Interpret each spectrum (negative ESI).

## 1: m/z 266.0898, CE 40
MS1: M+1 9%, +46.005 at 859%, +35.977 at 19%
m/z=266.0912, I=7 [precursor]
m/z=134.0460, I=100 [C4H8NO4- (C6H4N4 lost)]
m/z=107.0349, I=4 [C3H7O4- (C7H5N5 lost)]
ID: The ion is C10H12N5O4-. Retention time: 0.6 min.
Structure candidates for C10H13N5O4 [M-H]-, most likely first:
0.11 Adenosine, Nc1ncnc2c1ncn2C1OC(CO)C(O)C1O
0.07 2-(hydroxymethyl)-5-(2-imino-1H-purin-9-yl)oxolane-3,4-diol, N=c1nc2c(c[nH]1)ncn2C1OC(CO)C(O)C1O
0.04 Nc1nncc2c1ncn2C1OC(CO)C(O)C1O
0.78 not listed

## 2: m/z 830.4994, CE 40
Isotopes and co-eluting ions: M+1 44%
m/z=743.4677, I=59
m/z=463.2272, I=21 [C28H34NO3P-•]
m/z=439.2254, I=38 [C23H36O6P-]
m/z=415.2272, I=10 [C28H31O3-]
m/z=337.6776, I=10
m/z=327.2328, I=18 [C22H31O2-]
m/z=303.2335, I=28 [C20H31O2-]
m/z=286.0438, I=10
m/z=279.2320, I=29 [C18H31O2-]
m/z=161.9400, I=9
m/z=152.9945, I=74
m/z=96.9678, I=11
m/z=78.9574, I=100
ID: phosphatidylserine; PS 40:8; C46H74NO10P; [M-H]-. Only the total of carbons and double bonds is known. Retention time: 4.3 min.

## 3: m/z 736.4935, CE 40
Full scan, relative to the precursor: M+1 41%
m/z=736.4972, I=16 [precursor]
m/z=708.2253, I=6
m/z=500.4867, I=7
m/z=450.2580, I=5
m/z=315.0034, I=6
m/z=303.2332, I=100 [C20H31O2-]
m/z=253.2174, I=56 [C16H29O2-]
m/z=78.9576, I=15
m/z=66.9993, I=4
ID: C41H71NO8P-; most likely C41H72NO8P as [M-H]-. No structure assigned. Class: Glycerophospholipids. Retention time: 5.8 min.

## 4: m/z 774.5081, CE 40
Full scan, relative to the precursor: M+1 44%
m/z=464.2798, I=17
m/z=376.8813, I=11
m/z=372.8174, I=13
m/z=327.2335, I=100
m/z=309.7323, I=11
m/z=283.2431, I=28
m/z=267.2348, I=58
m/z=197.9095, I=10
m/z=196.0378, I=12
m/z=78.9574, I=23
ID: Unassigned. Retention time: 6.4 min.

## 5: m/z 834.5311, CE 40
m/z=774.5463, I=92
m/z=747.4993, I=7
m/z=464.3147, I=18 [C23H47NO6P-]
m/z=446.3044, I=6 [C23H45NO5P-]
m/z=419.2587, I=9 [C28H35O3-]
m/z=327.2334, I=100 [C22H31O2-]
m/z=283.2655, I=10
m/z=283.2423, I=18 [C21H31-]
m/z=239.2381, I=6 [C16H31O-]
m/z=224.0690, I=4 [C7H15NO5P-]
m/z=168.0420, I=4
m/z=152.9949, I=9 [C3H6O5P-]
m/z=78.9575, I=39
m/z=59.0123, I=4
ID: The ion is C46H77NO10P-. Class: Glycerophospholipids. Retention time: 7.4 min.

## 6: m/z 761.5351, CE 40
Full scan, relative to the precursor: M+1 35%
m/z=761.5354, I=97 [precursor]
m/z=654.7363, I=8
m/z=638.1073, I=8
m/z=506.9569, I=9
m/z=385.2220, I=8 [C20H33O7-]
m/z=295.2639, I=100 [C19H35O2-]
m/z=281.2481, I=46 [C18H33O2-]
m/z=269.2493, I=16 [C17H33O2-]
m/z=255.2331, I=52 [C16H31O2-]
m/z=197.8584, I=8
m/z=152.9948, I=29 [C3H6O5P-]
m/z=141.9951, I=7
m/z=138.8870, I=7
m/z=78.9575, I=35
ID: [M-H]- of PG 16:0_19:1, C41H79O10P (rule-based lipid annotation). Retention time: 8.3 min.

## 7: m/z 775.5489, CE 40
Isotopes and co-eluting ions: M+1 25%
m/z=775.5505, I=85 [precursor]
m/z=309.2801, I=100 [C20H37O2-]
m/z=283.2644, I=6 [C18H35O2-]
m/z=281.2487, I=28 [C18H33O2-]
m/z=255.2334, I=39 [C16H31O2-]
m/z=171.0050, I=5
m/z=152.9946, I=19
m/z=79.9022, I=4
m/z=78.9575, I=27
m/z=71.8942, I=3
m/z=67.0067, I=4
ID: Level 3: PG 16:0_20:1 | C42H81O10P | [M-H]-. Retention time: 9.5 min.

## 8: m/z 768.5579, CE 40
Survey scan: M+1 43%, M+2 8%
m/z=768.5602, I=34 [precursor]
m/z=690.6052, I=7
m/z=662.1865, I=8
m/z=590.8157, I=7
m/z=368.2771, I=7
m/z=309.2799, I=100 [C20H37O2-]
m/z=307.2639, I=45 [C20H35O2-]
m/z=305.2457, I=7
m/z=304.2354, I=12
m/z=303.2325, I=8 [C20H31O2-]
m/z=281.2494, I=20 [C18H33O2-]
m/z=279.2334, I=50 [C18H31O2-]
m/z=140.0103, I=7
m/z=78.9574, I=23
ID: [M-H]- of PE 38:3, C43H80NO8P (rule-based lipid annotation). Retention time: 10.6 min.

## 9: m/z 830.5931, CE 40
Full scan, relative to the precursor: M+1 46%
m/z=770.5753, I=61
m/z=606.3265, I=9
m/z=557.2280, I=8
m/z=511.9373, I=8
m/z=449.7209, I=8
m/z=443.3506, I=7
m/z=391.4421, I=7
m/z=321.8585, I=7
m/z=283.2636, I=33 [C18H35O2-]
m/z=279.2332, I=100 [C18H31O2-]
m/z=176.1510, I=9
m/z=158.8498, I=7
m/z=78.9575, I=13
ID: C45H85NO10P-; most likely C44H84NO8P as [M+HCOO]-. No structure assigned. Class: Glycerophospholipids. Retention time: 10.9 min.

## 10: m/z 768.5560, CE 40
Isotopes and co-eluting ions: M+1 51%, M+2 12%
m/z=768.5529, I=21 [precursor]
m/z=740.4332, I=3
m/z=480.3111, I=7
m/z=433.3404, I=4
m/z=412.4882, I=4
m/z=305.2487, I=100 [C20H33O2-]
m/z=295.9404, I=3
m/z=283.2642, I=40 [C18H35O2-]
m/z=238.9217, I=4
m/z=228.9794, I=4
m/z=220.7693, I=3
m/z=143.8359, I=3
m/z=115.9195, I=4
m/z=78.9575, I=17
ID: C43H79NO8P-; most likely C43H80NO8P as [M-H]-. No structure assigned. Class: Glycerophospholipids. Retention time: 11.5 min.

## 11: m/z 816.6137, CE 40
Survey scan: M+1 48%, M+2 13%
m/z=756.5930, I=63
m/z=494.3600, I=8 [C25H53NO6P-]
m/z=279.2326, I=100 [C18H31O2-]
m/z=78.9575, I=13
ID: C45H87NO9P-; most likely C44H86NO7P as [M+HCOO]-. No structure assigned. Class: Glycerophospholipids. Retention time: 11.9 min.

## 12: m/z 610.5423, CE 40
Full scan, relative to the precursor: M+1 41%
m/z=564.5367, I=100 [C36H70NO3- (CH2O2 lost)]
m/z=324.2910, I=4
m/z=308.2959, I=27 [C20H38NO-]
m/z=283.2632, I=3
m/z=282.2797, I=3
m/z=265.2540, I=10 [C18H33O-]
m/z=263.2389, I=5
m/z=237.2228, I=5 [C16H29O-]
ID: The ion is C37H72NO5-. Class: Sphingolipids. Retention time: 12.5 min.

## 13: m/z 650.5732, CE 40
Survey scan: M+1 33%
m/z=604.5682, I=100 [C39H74NO3- (CH2O2 lost)]
m/z=548.2858, I=9
m/z=350.3435, I=36 [C23H44NO-]
m/z=307.2973, I=10
m/z=235.2072, I=9 [C16H27O-]
m/z=115.9194, I=16
m/z=57.0331, I=8
ID: The ion is C40H76NO5-. Retention time: 13.3 min.

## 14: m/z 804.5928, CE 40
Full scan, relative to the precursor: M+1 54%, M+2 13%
m/z=804.5934, I=85 [precursor]
m/z=518.3633, I=8
m/z=494.3617, I=24 [C25H53NO6P-]
m/z=476.3509, I=6 [C25H51NO5P-]
m/z=357.2813, I=5
m/z=329.2487, I=20 [C22H33O2-]
m/z=327.2335, I=100 [C22H31O2-]
m/z=303.2328, I=78 [C20H31O2-]
m/z=283.2428, I=27 [C21H31-]
m/z=281.2480, I=7 [C18H33O2-]
m/z=229.1957, I=4 [C17H25-]
m/z=140.0107, I=15 [C6H4O4-•]
m/z=78.9575, I=64
m/z=59.0122, I=7
ID: C47H83NO7P-; most likely C47H84NO7P as [M-H]-. No structure assigned. Class: Glycerophospholipids. Retention time: 13.4 min.

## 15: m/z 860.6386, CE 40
m/z=800.6323, I=90
m/z=799.6709, I=4
m/z=508.3435, I=6
m/z=337.3112, I=20 [C22H41O2-]
m/z=309.2799, I=100 [C20H37O2-]
m/z=283.2640, I=39 [C18H35O2-]
m/z=255.2328, I=17 [C16H31O2-]
m/z=168.0421, I=18 [C4H11NO4P-]
m/z=80.9617, I=9
m/z=78.9575, I=91
ID: C47H91NO10P-; most likely C46H90NO8P as [M+HCOO]-. No structure assigned. Class: Glycerophospholipids. Retention time: 13.5 min.

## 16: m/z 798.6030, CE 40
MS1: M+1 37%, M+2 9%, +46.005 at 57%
m/z=754.8460, I=5
m/z=648.6768, I=5
m/z=501.2337, I=5
m/z=398.3135, I=5
m/z=350.1211, I=5
m/z=337.3122, I=31
m/z=309.2802, I=100 [C20H37O2-]
m/z=281.2484, I=37 [C18H33O2-]
m/z=270.7321, I=5
m/z=204.7859, I=5
m/z=168.0421, I=12 [C4H11NO4P-]
m/z=140.0102, I=7
m/z=115.9194, I=7
m/z=78.9574, I=64
ID: PE 20:1_20:1, C45H86NO8P, [M-H]-; phosphatidylethanolamine by its class-specific fragments. Chain lengths come from the fragments; sn-positions and double-bond positions are open. Retention time: 13.7 min.

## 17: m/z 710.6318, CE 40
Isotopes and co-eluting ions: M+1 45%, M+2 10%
m/z=664.6262, I=100 [C42H82NO4- (CH2O2 lost)]
m/z=520.7075, I=5
m/z=476.5744, I=4
m/z=420.3852, I=12 [C27H50NO2-]
m/z=408.3857, I=10
m/z=406.3722, I=8
m/z=390.3748, I=9 [C26H48NO-]
m/z=365.3439, I=13
m/z=364.3600, I=7
m/z=267.2331, I=9 [C17H31O2-]
m/z=255.2339, I=8
m/z=157.1994, I=4
m/z=63.0313, I=4
m/z=61.9869, I=5
ID: The ion is C43H84NO6-. Class: Sphingolipids. Retention time: 13.9 min.

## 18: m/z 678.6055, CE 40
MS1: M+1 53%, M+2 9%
m/z=632.5992, I=100 [C41H78NO3- (CH2O2 lost)]
m/z=390.3744, I=13 [C26H48NO-]
m/z=376.3611, I=9
m/z=260.9940, I=5
m/z=235.2086, I=6
m/z=123.8797, I=4
m/z=115.9194, I=4
ID: The ion is C42H80NO5-. Class: Sphingolipids. Retention time: 13.9 min.

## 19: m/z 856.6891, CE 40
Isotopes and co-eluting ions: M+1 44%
m/z=851.2930, I=5
m/z=810.6844, I=100 [C48H92NO8- (CH2O2 lost)]
m/z=648.6311, I=45 [C42H82NO3-]
m/z=392.3912, I=16
m/z=367.3586, I=6 [C24H47O2-]
m/z=179.0551, I=9 [C6H11O6-]
m/z=143.0345, I=6 [C6H7O4-]
m/z=119.0334, I=16
m/z=113.0230, I=11
m/z=101.0228, I=28
m/z=89.0230, I=30
m/z=85.0278, I=6
m/z=72.9916, I=9
m/z=71.0123, I=40
ID: The ion is C49H94NO10-. Class: Sphingolipids. Retention time: 14.3 min.

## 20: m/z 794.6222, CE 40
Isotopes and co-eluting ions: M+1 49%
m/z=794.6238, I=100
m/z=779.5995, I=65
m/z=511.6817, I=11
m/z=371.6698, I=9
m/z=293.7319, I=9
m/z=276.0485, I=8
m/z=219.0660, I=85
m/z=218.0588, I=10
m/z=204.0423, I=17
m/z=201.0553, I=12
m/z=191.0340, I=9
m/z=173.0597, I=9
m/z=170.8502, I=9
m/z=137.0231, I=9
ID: Not annotated. Retention time: 15.0 min.

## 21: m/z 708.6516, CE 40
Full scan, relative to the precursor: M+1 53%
m/z=662.6468, I=100 [C43H84NO3- (CH2O2 lost)]
m/z=479.4016, I=6
m/z=406.4052, I=26 [C27H52NO-]
m/z=385.6768, I=6
m/z=363.3613, I=8
m/z=237.2236, I=8
m/z=168.1570, I=5
m/z=94.9911, I=5
m/z=86.9176, I=6
ID: The ion is C44H86NO5-. Class: Sphingolipids. Retention time: 15.1 min.

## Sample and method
Sample origin: Mus musculus
Acquired on: Thermo Q Exactive Plus Orbitrap
Preparation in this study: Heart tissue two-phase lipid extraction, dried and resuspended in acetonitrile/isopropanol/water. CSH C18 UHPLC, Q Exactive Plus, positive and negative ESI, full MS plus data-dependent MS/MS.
Method: negative ion mode, reversed phase C18
Genotype: Fgf21 floxed control (wild type)
Material: heart
Time: 2 weeks post-surgery
Treatment: sham surgery (control)
Data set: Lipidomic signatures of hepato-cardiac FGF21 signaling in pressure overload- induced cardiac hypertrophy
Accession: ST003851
